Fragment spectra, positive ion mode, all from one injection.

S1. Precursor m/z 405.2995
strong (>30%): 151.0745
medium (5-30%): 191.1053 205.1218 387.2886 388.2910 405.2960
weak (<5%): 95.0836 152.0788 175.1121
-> The ion is C25H41O4+. Class: Prenol lipids. Observed at 5.9 min.

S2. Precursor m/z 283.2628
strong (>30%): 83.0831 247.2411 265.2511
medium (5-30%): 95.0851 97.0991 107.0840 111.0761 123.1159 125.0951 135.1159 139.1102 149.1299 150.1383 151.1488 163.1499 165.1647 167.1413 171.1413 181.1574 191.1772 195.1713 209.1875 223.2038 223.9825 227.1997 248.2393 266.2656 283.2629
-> The ion is C18H35O2+. Observed at 5.3 min.

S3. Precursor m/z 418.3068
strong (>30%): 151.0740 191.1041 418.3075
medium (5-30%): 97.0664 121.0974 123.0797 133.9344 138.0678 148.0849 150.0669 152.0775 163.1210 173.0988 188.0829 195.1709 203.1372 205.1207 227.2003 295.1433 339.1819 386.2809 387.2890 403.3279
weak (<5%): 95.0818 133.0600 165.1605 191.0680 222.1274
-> No annotation. Observed at 7.0 min.

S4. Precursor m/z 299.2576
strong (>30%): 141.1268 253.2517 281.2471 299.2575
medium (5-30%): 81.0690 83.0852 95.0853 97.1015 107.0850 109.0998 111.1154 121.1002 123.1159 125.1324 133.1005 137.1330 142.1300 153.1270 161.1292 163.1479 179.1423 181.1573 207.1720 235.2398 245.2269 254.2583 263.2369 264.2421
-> The ion is C18H35O3+. Class: Fatty Acyls. Observed at 5.6 min.

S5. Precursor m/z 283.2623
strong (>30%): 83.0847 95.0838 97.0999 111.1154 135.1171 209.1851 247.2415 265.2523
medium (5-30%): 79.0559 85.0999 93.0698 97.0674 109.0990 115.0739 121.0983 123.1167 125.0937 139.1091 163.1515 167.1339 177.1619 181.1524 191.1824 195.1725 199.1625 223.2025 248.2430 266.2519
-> Fragment formulas: 265.2523 C18H33O+, 247.2415 C18H31+, 135.1171 C10H15+, 111.1154 C8H15+, 97.0999 C7H13+, 83.0847 C6H11+. The ion is C18H35O2+. Observed at 7.0 min.
Structure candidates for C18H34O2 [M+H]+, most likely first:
- 5-tetradecyloxolan-2-one, CCCCCCCCCCCCCCC1CCC(=O)O1 (0.07)
- 6-tridecyloxan-2-one, CCCCCCCCCCCCCC1CCCC(=O)O1 (0.03)
- not listed (0.90)

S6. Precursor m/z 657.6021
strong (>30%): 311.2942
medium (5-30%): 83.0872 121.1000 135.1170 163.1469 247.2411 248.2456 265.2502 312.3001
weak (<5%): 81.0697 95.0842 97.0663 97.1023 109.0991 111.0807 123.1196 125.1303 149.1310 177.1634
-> The ion is C40H81O6+. Class: Fatty Acyls. Observed at 6.9 min.

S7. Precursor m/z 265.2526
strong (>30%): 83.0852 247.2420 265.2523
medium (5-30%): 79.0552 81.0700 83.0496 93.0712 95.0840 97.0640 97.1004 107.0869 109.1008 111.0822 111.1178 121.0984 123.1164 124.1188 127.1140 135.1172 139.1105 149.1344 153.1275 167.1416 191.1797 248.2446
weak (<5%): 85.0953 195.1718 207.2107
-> The ion is C18H33O+. Class: Fatty Acyls. Observed at 5.4 min.

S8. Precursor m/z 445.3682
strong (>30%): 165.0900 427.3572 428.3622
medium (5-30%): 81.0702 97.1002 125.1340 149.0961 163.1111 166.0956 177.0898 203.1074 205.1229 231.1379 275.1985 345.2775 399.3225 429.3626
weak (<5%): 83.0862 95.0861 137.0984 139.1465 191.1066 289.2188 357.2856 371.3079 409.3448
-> Peaks explained: 427.3572 C29H47O2+, 165.0900 C10H13O2+. The ion is C29H49O3+. Class: Prenol lipids. Observed at 7.4 min.

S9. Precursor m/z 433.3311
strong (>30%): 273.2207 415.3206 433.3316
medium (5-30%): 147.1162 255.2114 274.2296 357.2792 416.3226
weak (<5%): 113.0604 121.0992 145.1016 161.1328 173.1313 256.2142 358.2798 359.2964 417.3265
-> C27H45O4+; most likely C27H44O4 as [M+H]+. No structure assigned. Observed at 5.2 min.

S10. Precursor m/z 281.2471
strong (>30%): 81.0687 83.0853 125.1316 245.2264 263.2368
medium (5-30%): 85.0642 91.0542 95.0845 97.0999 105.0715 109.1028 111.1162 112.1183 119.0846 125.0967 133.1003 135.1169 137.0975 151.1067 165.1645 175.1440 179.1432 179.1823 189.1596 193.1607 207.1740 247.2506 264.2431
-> Fragment formulas: 263.2368 C18H31O+, 245.2264 C18H29+, 125.1316 C9H17+. The ion is C18H33O2+. Class: Fatty Acyls. Observed at 6.5 min.

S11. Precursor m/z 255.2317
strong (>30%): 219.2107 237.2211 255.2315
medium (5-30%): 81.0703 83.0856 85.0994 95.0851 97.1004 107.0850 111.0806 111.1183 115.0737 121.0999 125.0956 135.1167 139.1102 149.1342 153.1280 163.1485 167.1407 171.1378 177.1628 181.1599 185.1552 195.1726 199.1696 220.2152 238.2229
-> The ion is C16H31O2+. Observed at 6.2 min.

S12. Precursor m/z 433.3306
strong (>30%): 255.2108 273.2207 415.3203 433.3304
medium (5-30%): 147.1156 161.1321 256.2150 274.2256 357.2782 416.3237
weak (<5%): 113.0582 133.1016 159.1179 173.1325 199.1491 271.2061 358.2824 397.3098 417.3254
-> The ion is C27H45O4+. Observed at 5.3 min.

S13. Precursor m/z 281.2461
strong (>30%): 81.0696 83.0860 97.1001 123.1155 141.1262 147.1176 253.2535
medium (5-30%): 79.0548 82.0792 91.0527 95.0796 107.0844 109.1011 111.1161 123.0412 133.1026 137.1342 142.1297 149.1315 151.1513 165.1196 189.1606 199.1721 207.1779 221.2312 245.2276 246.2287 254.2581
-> The ion is C18H33O2+. Observed at 5.6 min.

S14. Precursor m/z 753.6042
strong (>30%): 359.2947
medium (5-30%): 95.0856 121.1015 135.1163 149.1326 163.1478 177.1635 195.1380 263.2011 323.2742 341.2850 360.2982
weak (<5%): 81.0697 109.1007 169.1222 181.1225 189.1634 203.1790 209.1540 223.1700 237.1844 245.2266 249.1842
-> The ion is C48H81O6+. Class: Steroids and steroid derivatives. Observed at 5.2 min.

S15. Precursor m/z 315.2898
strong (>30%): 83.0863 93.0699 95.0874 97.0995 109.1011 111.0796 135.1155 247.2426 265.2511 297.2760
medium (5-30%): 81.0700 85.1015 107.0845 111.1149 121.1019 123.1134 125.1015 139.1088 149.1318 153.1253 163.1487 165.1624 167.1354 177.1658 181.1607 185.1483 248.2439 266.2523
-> C19H39O3+; most likely C19H38O3 as [M+H]+. No structure assigned. Class: Fatty Acyls. Observed at 6.5 min.

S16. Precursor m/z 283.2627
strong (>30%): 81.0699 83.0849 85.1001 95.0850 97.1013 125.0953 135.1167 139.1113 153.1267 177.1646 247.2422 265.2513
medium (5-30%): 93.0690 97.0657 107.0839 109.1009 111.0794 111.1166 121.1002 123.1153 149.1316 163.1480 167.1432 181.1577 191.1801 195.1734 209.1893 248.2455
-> Assigned ions: 265.2513 C18H33O+, 247.2422 C18H31+, 97.1013 C7H13+, 95.0850 C7H11+, 85.1001 C6H13+, 83.0849 C6H11+. The ion is C18H35O2+. Observed at 5.4 min.

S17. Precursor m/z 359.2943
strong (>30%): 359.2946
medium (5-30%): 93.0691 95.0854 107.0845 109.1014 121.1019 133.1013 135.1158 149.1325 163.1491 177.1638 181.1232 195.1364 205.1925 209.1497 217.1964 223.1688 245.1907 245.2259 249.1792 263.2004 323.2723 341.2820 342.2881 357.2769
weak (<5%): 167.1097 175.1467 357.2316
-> The ion is C24H39O2+. Class: Steroids and steroid derivatives. Observed at 5.1 min.

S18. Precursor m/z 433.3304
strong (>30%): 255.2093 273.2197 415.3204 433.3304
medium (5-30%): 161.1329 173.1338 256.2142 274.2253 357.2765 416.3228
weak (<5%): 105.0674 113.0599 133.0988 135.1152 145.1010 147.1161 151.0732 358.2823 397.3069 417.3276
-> Fragment formulas: 415.3204 C27H43O3+, 357.2765 C24H37O2+, 273.2197 C19H29O+, 255.2093 C19H27+. C27H45O4+; most likely C27H44O4 as [M+H]+. No structure assigned. Observed at 5.3 min.

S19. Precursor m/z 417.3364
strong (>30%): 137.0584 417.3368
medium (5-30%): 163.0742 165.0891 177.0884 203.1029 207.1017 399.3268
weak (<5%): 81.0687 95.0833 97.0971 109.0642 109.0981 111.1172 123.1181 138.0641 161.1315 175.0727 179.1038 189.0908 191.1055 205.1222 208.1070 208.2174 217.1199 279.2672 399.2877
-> The ion is C27H45O3+. Observed at 5.5 min.

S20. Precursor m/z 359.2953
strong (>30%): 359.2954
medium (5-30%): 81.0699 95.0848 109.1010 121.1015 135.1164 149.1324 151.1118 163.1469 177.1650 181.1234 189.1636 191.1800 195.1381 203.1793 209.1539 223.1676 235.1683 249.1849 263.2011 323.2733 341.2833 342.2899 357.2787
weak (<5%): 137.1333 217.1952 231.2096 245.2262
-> The ion is C24H39O2+. Class: Steroids and steroid derivatives. Observed at 5.2 min.

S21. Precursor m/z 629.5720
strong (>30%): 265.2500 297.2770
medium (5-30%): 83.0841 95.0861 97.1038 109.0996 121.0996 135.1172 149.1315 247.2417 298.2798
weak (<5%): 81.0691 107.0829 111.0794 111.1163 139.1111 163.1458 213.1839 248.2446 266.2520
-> The ion is C38H77O6+. Class: Fatty Acyls. Observed at 6.5 min.

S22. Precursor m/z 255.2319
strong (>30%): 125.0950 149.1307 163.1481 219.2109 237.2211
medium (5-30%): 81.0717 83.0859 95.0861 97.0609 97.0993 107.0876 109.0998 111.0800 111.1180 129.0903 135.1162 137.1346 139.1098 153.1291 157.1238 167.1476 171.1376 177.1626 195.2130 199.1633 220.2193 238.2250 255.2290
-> Fragment formulas: 237.2211 C16H29O+, 219.2109 C16H27+. The ion is C16H31O2+. Observed at 6.2 min.

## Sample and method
Sample origin: Homo sapiens
Instrument: maXis
Method: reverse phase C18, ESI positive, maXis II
Clinical group: healthy
Extract: methanol-water (1:1)
Material: feces
Dataset: twin study
Accession: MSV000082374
